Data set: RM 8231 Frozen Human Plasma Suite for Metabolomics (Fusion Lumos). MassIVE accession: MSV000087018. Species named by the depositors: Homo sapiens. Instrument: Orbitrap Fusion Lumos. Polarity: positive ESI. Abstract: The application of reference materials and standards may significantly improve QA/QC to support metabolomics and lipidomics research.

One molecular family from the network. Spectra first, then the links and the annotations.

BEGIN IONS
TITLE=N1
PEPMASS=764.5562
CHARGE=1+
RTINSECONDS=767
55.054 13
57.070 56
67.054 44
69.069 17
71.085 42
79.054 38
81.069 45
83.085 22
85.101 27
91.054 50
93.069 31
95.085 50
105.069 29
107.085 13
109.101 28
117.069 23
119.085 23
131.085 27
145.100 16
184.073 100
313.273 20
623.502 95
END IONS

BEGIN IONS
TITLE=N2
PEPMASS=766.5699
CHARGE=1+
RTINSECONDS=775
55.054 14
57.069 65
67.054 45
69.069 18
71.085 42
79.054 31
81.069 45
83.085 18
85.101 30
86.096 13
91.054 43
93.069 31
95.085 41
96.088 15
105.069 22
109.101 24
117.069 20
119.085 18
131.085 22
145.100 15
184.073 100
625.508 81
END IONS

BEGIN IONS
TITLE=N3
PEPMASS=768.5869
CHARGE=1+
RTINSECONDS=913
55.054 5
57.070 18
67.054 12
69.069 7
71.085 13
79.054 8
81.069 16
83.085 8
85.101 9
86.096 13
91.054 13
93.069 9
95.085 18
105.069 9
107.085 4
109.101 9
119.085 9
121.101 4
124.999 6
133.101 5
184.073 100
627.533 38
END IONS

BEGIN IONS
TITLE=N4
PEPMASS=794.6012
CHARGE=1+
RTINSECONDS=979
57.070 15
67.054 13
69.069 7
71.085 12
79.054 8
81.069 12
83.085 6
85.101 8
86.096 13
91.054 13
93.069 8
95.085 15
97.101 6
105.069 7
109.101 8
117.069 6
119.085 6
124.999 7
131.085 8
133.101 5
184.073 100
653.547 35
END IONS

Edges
N4 = N3 +C2H2 (26.014)
N4 = N1 +C2H6 (30.045)
N3 = N2 +H2 (2.017)

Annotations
N4: Main product ions: 653.547 C43H73O4+, 184.073 C5H15NO4P+. [M+H]+ of PC O-38:5, C46H84NO7P (rule-based lipid annotation).
N3: ether phosphatidylcholine; PC O-36:4; C44H82NO7P; [M+H]+.
N1: ether phosphatidylcholine; PC O-36:6; C44H78NO7P; [M+H]+.
N2: Lipid: PC O-36:5 (C44H80NO7P, [M+H]+). Sum composition; the individual chains are not resolved.
